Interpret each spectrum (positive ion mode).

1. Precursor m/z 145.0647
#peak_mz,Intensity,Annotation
145.065,100,C10H9O+ (precursor)
117.070,56,C9H9+ (loss of CO)
122.019,38,
115.054,31,C9H7+ (loss of CH2O)
105.070,12,
121.966,10,
91.054,9,C7H7+ (loss of C3H2O)
130.078,8,
130.041,5,
102.046,4,
103.054,3,C8H7+ (loss of C2H2O)
143.086,3,
97.008,3,
103.075,2,
ID: Composition C10H9O+; not identified further. Eluted at 240 s.

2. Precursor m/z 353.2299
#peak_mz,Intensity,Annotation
353.230,100,C18H34NaO5+ (precursor)
335.219,11,C18H32NaO4+ (loss of H2O)
237.110,3,C11H18NaO4+
335.183,1,
295.153,1,
251.126,1,C12H20NaO4+
125.096,1,C8H13O+
109.065,1,C7H9O+
ID: Likely formula C18H34O5 ([M+Na]+, ion C18H34NaO5+). Eluted at 202 s.

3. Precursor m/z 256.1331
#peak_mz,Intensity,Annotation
256.133,100,C16H18NO2+ (precursor)
156.081,71,C11H10N+
101.060,25,C5H9O2+
55.055,16,C4H7+
83.049,9,C5H7O+
59.049,3,C3H7O+
84.081,2,
198.149,2,
238.143,1,
142.050,1,
234.818,1,
ID: Likely formula C16H18NO2 ([M]+, ion C16H18NO2+). Eluted at 150 s.
Candidates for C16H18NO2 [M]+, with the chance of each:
- O=C(O)CCCC[n+]1ccc(-c2ccccc2)cc1 (in silico): 18%
- O=C(O)CCCC[n+]1cccc(-c2ccccc2)c1 (in silico): 3%
- something else: 79%

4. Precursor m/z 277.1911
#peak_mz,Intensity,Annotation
206.118,100,C12H16NO2+ (loss of C4H9N)
277.191,76,C16H25N2O2+ (precursor)
107.049,13,C7H7O+
149.060,5,C9H9O2+
112.112,3,
93.070,3,
275.278,2,
118.020,2,
91.095,2,
ID: Likely formula C16H24N2O2 ([M+H]+, ion C16H25N2O2+). Eluted at 53 s.
Candidates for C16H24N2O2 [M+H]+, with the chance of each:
- O=C(CCc1ccc(O)cc1)NCCCN1CCCC1 (in silico): 21%
- something else: 79%

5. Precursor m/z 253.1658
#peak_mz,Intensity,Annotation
194.117,100,C11H16NO2+ (loss of CH5N3)
60.056,81,
253.166,25,C12H21N4O2+ (precursor)
166.122,9,C10H16NO+ (loss of C2H5N3O)
110.071,5,C5H8N3+
138.127,4,C9H16N+
152.107,4,
124.112,4,
235.155,3,
97.101,2,
98.060,2,
ID: Tentative composition C12H21N4O2+. Eluted at 138 s.

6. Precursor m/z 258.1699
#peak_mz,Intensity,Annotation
258.170,100,C13H24NO4+ (precursor)
195.102,53,C11H15O3+ (loss of C2H9NO)
149.096,35,C10H13O+
109.101,18,C8H13+
58.066,14,C3H8N+
131.085,13,C10H11+
139.039,12,C7H7O3+
213.112,12,C11H17O4+ (loss of C2H7N)
177.090,11,C11H13O2+ (loss of C2H11NO2)
99.080,9,C6H11O+
93.070,7,C7H9+
121.101,7,
240.162,6,
161.015,5,
ID: Composition C13H24NO4+; not identified further. Eluted at 147 s.

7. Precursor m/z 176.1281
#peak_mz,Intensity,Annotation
112.112,100,C7H14N+ (loss of CH2O2 + H2O)
130.123,69,C7H16NO+ (loss of CH2O2)
95.086,31,C7H11+ (loss of CH7NO3)
74.024,24,C2H4NO2+
158.117,18,C8H16NO2+ (loss of H2O)
105.034,11,
125.002,8,
130.065,8,
176.129,6,C8H18NO3+ (precursor)
56.050,6,C3H6N+
113.096,6,C7H13O+ (loss of CH5NO2)
148.075,6,
69.070,6,C5H9+
162.031,4,
ID: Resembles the [M+H]+ spectrum of 2-amino-3-hydroxynonanoic acid (CCCCCCC(O)C(N)C(=O)O, m/z 190.1438); the precursor differs by -CH2. So [M+H]+ of C8H17NO3. Reads as one CH2 fewer (demethylated form or lower homolog). Treat the relationship as a lead only. Eluted at 52 s.

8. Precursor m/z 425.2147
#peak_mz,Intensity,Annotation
425.213,100,C20H34NaO8+ (precursor)
209.078,89,C9H14NaO4+
351.214,19,C18H32NaO5+ (loss of C2H2O3)
217.143,14,C11H21O4+
265.104,11,C12H18NaO5+
125.096,11,C8H13O+
107.085,11,C8H11+
97.101,8,C7H13+
95.085,6,C7H11+
85.065,6,C5H9O+
59.049,6,C3H7O+
81.070,5,C6H9+
123.080,5,C8H11O+
93.070,5,C7H9+
ID: Likely formula C20H34O8 ([M+Na]+, ion C20H34NaO8+). Eluted at 247 s.

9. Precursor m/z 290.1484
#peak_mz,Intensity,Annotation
70.065,100,C4H8N+
130.065,40,C9H8N+
227.117,33,C14H15N2O+ (loss of CH5NO2)
130.050,27,C5H8NO3+
290.148,25,C15H20N3O3+ (precursor)
116.071,21,C5H10NO2+
139.039,19,C7H7O3+
115.087,13,C5H11N2O+
176.055,12,
123.044,11,C7H7O2+
147.044,7,C9H7O2+
158.060,6,C10H8NO+
133.097,6,C5H13N2O2+
133.841,5,
ID: Likely formula C15H19N3O3 ([M+H]+, ion C15H20N3O3+). Eluted at 90 s.
Candidates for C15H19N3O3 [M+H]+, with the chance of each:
- 2-amino-5-[[2-(1H-indol-3-yl)acetyl]amino]pentanoic acid, NC(CCCNC(=O)Cc1c[nH]c2ccccc12)C(=O)O (in silico): 20%
- something else: 80%

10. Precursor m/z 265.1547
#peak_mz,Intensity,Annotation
72.081,100,C4H10N+ valine immonium
120.081,21,C8H10N+ phenylalanine immonium
166.086,19,C9H12NO2+ (piece *NC(Cc1ccccc1)C(=O)O)
70.065,16,C4H8N+
55.055,8,C4H7+
95.085,6,
202.122,4,
69.070,4,
81.070,4,
247.243,3,
122.071,3,
100.980,3,
69.955,3,
ID: C14H20N2O3, seen as [M+H]+. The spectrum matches Valylphenylalanine, N(C(=O)C(N)C(C)C)C(Cc1ccccc1)C(=O)O (MSI level 2). Eluted at 115 s.

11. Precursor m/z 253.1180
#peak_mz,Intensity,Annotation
70.065,100,C4H8N+
121.028,92,C7H5O2+
116.070,54,C5H10NO2+
133.097,52,C5H13N2O2+
190.086,46,C11H12NO2+ (loss of CH5NO2)
253.119,24,C12H17N2O4+ (precursor)
115.087,22,C5H11N2O+
235.155,8,
138.055,8,C7H8NO2+
207.114,6,C11H15N2O2+ (loss of CH2O2)
110.071,5,
114.851,4,
90.080,3,
66.079,3,
ID: Composition C12H17N2O4+; not identified further. Eluted at 80 s.

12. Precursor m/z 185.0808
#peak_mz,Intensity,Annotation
153.055,100,C8H9O3+ (loss of CH4O)
125.060,44,C7H9O2+ (loss of C2H4O2)
185.081,32,C9H13O4+ (precursor)
154.062,30,C8H10O3+•
126.091,24,
83.086,8,C6H11+
110.036,8,
170.057,7,
139.039,5,C7H7O3+ (loss of C2H6O)
55.054,2,
ID: Likely formula C9H12O4 ([M+H]+, ion C9H13O4+). Eluted at 107 s.
Candidates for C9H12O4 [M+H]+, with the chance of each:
- 2,4,5-trimethoxyphenol, COc1cc(OC)c(OC)cc1O: 20%
- 3,4,5-Trimethoxyphenol, COc1cc(O)cc(OC)c1OC: 8%
- something else: 72%

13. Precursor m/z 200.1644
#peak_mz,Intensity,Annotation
200.165,100,C11H22NO2+ (precursor)
140.143,70,C9H18N+ (loss of C2H4O2)
60.056,44,
107.049,33,C7H7O+ (loss of C4H15NO)
94.065,12,C6H8N+
93.057,10,C6H7N+•
84.081,7,C5H10N+
95.085,6,C7H11+
141.091,6,C8H13O2+ (loss of C3H9N)
84.056,6,
140.107,5,C8H14NO+ (loss of C3H8O)
156.081,5,
182.129,5,
112.112,4,C7H14N+ (loss of C4H8O2)
ID: Composition C11H22NO2+; not identified further. Eluted at 72 s.

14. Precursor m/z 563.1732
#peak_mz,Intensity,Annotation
563.173,100,C25H32NaO13+ (precursor)
220.071,36,C10H13NaO4+•
221.078,16,C10H14NaO4+
189.052,12,C9H10NaO3+
365.084,7,C15H18NaO9+
220.035,4,C9H9NaO5+•
525.643,3,
171.976,3,
192.903,3,
70.009,3,
210.078,3,
ID: Likely formula C25H32O13 ([M+Na]+, ion C25H32NaO13+). Eluted at 179 s.

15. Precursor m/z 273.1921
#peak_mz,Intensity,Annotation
273.192,100,C12H25N4O3+ (precursor)
158.092,37,C6H12N3O2+
175.119,26,C6H15N4O2+ (loss of C6H10O)
214.144,17,C11H20NO3+ (loss of CH5N3)
115.087,17,C5H11N2O+
256.166,16,C12H22N3O3+ (loss of NH3)
116.070,15,C5H10NO2+
70.065,15,
112.087,9,C5H10N3+
213.160,7,C11H21N2O2+ (loss of CH4N2O)
170.154,6,C10H20NO+
114.102,6,C5H12N3+
123.044,5,
146.949,4,
ID: Formula C12H24N4O3, ion [M+H]+. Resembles Arg-C6:0 (CCCCCC(=O)NC(CCCNC(=N)N)C(=O)O) but not peak for peak; possibly an isomer. Eluted at 127 s.

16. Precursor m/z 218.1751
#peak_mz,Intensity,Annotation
218.175,100,C11H24NO3+ (precursor)
200.165,40,C11H22NO2+ (loss of H2O)
112.076,35,C6H10NO+
145.084,34,
182.154,27,C11H20NO+ (loss of 2 H2O)
101.060,23,C5H9O2+
100.050,21,
142.123,15,C8H16NO+ (loss of C3H8O2)
144.080,15,
55.055,12,C4H7+
172.134,11,C9H18NO2+ (loss of C2H6O)
100.076,10,C5H10NO+
84.081,10,C5H10N+
130.087,8,C6H12NO2+ (loss of C5H12O)
ID: Likely formula C11H23NO3 ([M+H]+, ion C11H24NO3+). Eluted at 104 s.
Candidates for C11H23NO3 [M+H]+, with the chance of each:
- 5-(6-hydroxyhexylamino)pentanoic acid, O=C(O)CCCCNCCCCCCO: 21%
- 5-[(2-hydroxy-4-methylpentyl)amino]pentanoic acid, CC(C)CC(O)CNCCCCC(=O)O: 3%
- something else: 76%

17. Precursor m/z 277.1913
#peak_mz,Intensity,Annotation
206.117,100,C12H16NO2+ (loss of C4H9N)
277.191,60,C16H25N2O2+ (precursor)
107.049,12,C7H7O+
149.059,9,C9H9O2+
173.157,6,
141.004,5,
ID: Likely formula C16H24N2O2 ([M+H]+, ion C16H25N2O2+). Eluted at 75 s.
Candidates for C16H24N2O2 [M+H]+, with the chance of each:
- O=C(CCc1ccc(O)cc1)NCCCN1CCCC1 (in silico): 21%
- something else: 79%

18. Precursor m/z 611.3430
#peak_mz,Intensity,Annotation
344.173,100,C19H24N2O4+•
468.249,92,C26H34N3O5+
593.331,40,C33H45N4O6+ (loss of H2O)
343.165,34,C19H23N2O4+
301.155,24,C17H21N2O3+
285.160,11,C17H21N2O2+
329.149,10,C18H21N2O4+
180.101,10,C10H14NO2+
611.339,8,C33H47N4O7+ (precursor)
231.112,8,C13H15N2O2+
83.086,7,C6H11+
499.016,7,
126.091,6,C7H12NO+
451.921,6,
ID: Likely formula C33H46N4O7 ([M+H]+, ion C33H47N4O7+). Eluted at 224 s.

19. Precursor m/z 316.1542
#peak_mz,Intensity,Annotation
216.123,100,C10H18NO4+
316.155,28,C18H22NO4+ (precursor)
176.091,26,C7H14NO4+
159.065,25,C7H11O4+
216.102,10,C13H14NO2+
102.091,7,C5H12NO+
85.065,7,C5H9O+
84.081,7,C5H10N+
115.039,6,C5H7O3+
57.070,4,C4H9+
123.117,4,
144.066,4,
87.044,3,
81.070,3,
ID: Composition C18H22NO4+; not identified further. Eluted at 79 s.

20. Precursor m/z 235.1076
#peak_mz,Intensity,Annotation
235.108,100,C12H15N2O3+ (precursor)
217.098,75,C12H13N2O2+ (loss of H2O)
191.081,58,C10H11N2O2+ (loss of C2H4O)
175.112,14,
217.122,14,
189.104,13,
147.092,12,C9H11N2+ (loss of C3H4O3)
189.127,9,
157.101,8,
119.086,7,C9H11+
133.101,7,C10H13+
171.116,7,
105.033,7,C7H5O+
105.070,7,C8H9+
ID: Likely formula C12H14N2O3 ([M+H]+, ion C12H15N2O3+). Eluted at 176 s.
Candidates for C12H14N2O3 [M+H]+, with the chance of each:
- 4-(2-hydroxyethyl)-6,7-dimethyl-1H-quinoxaline-2,3-dione, Cc1cc2[nH]c(=O)c(=O)n(CCO)c2cc1C: 29%
- something else: 71%

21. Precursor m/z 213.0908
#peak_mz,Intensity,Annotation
119.049,100,C8H7O+ (loss of C6H6O)
91.054,46,C7H7+
195.093,14,
167.071,13,
107.049,11,C7H7O+
167.086,6,C13H11+ (loss of CH2O2)
163.076,5,C10H11O2+ (loss of C4H2)
95.049,4,
177.070,4,
120.057,4,
135.081,2,
ID: Composition C14H13O2+; not identified further. Eluted at 150 s.

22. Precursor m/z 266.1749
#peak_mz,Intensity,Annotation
266.174,100,C15H24NO3+ (precursor)
204.138,12,C13H18NO+ (loss of C2H6O2)
166.122,3,C10H16NO+
222.149,2,C13H20NO2+ (loss of C2H4O)
176.143,2,C12H18N+ (loss of C3H6O3)
118.954,1,
137.107,1,
137.980,1,
90.946,1,
51.966,1,
ID: Composition C15H24NO3+; not identified further. Eluted at 141 s.
Candidates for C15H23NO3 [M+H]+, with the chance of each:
- O=C1CCCC2CC3(CCC24CCCN14)OCCO3: 11%
- something else: 89%

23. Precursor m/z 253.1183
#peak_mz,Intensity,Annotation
70.065,100,C4H8N+
121.028,83,C7H5O2+
116.071,55,C5H10NO2+
133.097,42,C5H13N2O2+
190.086,36,C11H12NO2+ (loss of CH5NO2)
84.960,15,
115.087,14,C5H11N2O+
138.055,12,C7H8NO2+
102.970,9,
182.902,7,
ID: Composition C12H17N2O4+; not identified further. Eluted at 103 s.

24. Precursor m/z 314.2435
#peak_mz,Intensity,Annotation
72.081,100,C4H10N+
297.217,43,C16H29N2O3+ (loss of NH3)
314.244,36,C16H32N3O3+ (precursor)
228.159,30,C12H22NO3+ (loss of C4H10N2)
70.065,28,C4H8N+
245.185,25,C12H25N2O3+ (loss of C4H7N)
102.055,20,C4H8NO2+
226.143,19,C12H20NO3+ (loss of C4H12N2)
296.233,18,C16H30N3O2+ (loss of H2O)
283.096,18,
214.155,16,C10H20N3O2+
210.149,15,C12H20NO2+
110.097,14,C7H12N+
197.128,13,C10H17N2O2+
ID: Tentative composition C16H32N3O3+. Eluted at 122 s.

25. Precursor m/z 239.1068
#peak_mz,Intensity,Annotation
239.106,100,C16H15O2+ (precursor)
211.075,63,C14H11O2+ (loss of C2H4)
224.083,27,C15H12O2+•
221.096,22,C16H13O+ (loss of H2O)
211.111,17,
153.091,15,
193.101,13,C15H13+ (loss of CH2O2)
206.072,7,C15H10O+•
131.049,7,C9H7O+
196.088,7,C14H12O+•
145.064,5,C10H9O+ (loss of C6H6O)
178.078,5,
107.049,4,C7H7O+
109.065,4,C7H9O+
ID: Composition C16H15O2+; not identified further. Eluted at 173 s.

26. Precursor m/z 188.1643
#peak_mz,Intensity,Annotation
188.164,100,C10H22NO2+ (precursor)
128.107,99,C7H14NO+ (loss of C3H8O)
170.129,77,
101.060,42,C5H9O2+ (loss of C5H13N)
100.112,27,C6H14N+ (loss of C4H8O2)
60.056,23,
100.076,22,C5H10NO+ (loss of C5H12O)
146.060,19,
88.112,18,C5H14N+
55.055,9,C4H7+
83.049,9,C5H7O+
170.154,8,C10H20NO+ (loss of H2O)
129.091,6,C7H13O2+ (loss of C3H9N)
72.045,5,C3H6NO+
ID: Likely formula C10H21NO2 ([M+H]+, ion C10H22NO2+). Eluted at 87 s.
Candidates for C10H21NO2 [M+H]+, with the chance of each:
- 5-(3-methylbutylamino)pentanoic acid, CC(C)CCNCCCCC(=O)O: 13%
- 5-(pentylamino)pentanoic acid, CCCCCNCCCCC(=O)O: 8%
- 5-(pentan-2-ylamino)pentanoic acid, CCCC(C)NCCCCC(=O)O: 4%
- something else: 75%

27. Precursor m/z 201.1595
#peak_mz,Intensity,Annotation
201.160,100,C10H21N2O2+ (precursor)
183.149,24,C10H19N2O+ (loss of H2O)
165.139,20,C10H17N2+ (loss of 2 H2O)
106.073,15,
105.070,11,C8H9+ (loss of C2H12N2O2)
69.070,9,C5H9+
139.112,7,C9H15O+ (loss of CH6N2O)
139.123,6,C8H15N2+ (loss of C2H6O2)
95.085,5,C7H11+
138.127,3,C9H16N+ (loss of CH5NO2)
86.096,3,C5H12N+
156.137,3,C9H18NO+ (loss of CH3NO)
81.045,3,C4H5N2+
112.112,3,C7H14N+ (loss of C3H7NO2)
ID: Composition C10H21N2O2+; not identified further. Eluted at 140 s.

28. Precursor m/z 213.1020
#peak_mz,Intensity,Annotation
119.049,100,C8H7O+ (loss of C5H6N2)
213.103,100,C13H13N2O+ (precursor)
91.054,45,C7H7+
195.092,18,C13H11N2+ (loss of H2O)
167.071,14,
107.049,10,C7H7O+
167.086,6,
95.049,5,C6H7O+
120.057,5,
177.070,4,
163.076,4,
135.081,3,
105.070,3,
93.070,3,
ID: Likely formula C13H12N2O ([M+H]+, ion C13H13N2O+). Eluted at 151 s.

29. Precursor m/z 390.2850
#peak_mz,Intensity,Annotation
104.071,100,C4H10NO2+
86.060,20,C4H8NO+
390.284,14,C20H40NO6+ (precursor)
204.159,8,C10H22NO3+
84.081,5,C5H10N+
276.180,4,
211.132,2,
ID: Tentative composition C20H40NO6+. This ion alone may not settle the call. Eluted at 221 s.

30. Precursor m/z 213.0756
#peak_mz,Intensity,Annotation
155.070,100,C8H11O3+ (loss of C2H2O2)
140.047,96,C7H8O3+•
163.039,84,C9H7O3+ (loss of CH6O2)
107.049,53,C7H7O+
167.070,22,C9H11O3+ (loss of CH2O2)
213.075,21,C10H13O5+ (precursor)
135.044,19,C8H7O2+ (loss of C2H6O3)
86.097,11,
153.091,11,
95.049,8,C6H7O+
195.066,7,C10H11O4+ (loss of H2O)
123.044,6,C7H7O2+ (loss of C3H6O3)
118.960,5,
ID: Level 4: C10H12O5 | [M+H]+. Eluted at 108 s.

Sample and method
Source given for the study: environmental samples
MS platform: Q Exactive
Preparation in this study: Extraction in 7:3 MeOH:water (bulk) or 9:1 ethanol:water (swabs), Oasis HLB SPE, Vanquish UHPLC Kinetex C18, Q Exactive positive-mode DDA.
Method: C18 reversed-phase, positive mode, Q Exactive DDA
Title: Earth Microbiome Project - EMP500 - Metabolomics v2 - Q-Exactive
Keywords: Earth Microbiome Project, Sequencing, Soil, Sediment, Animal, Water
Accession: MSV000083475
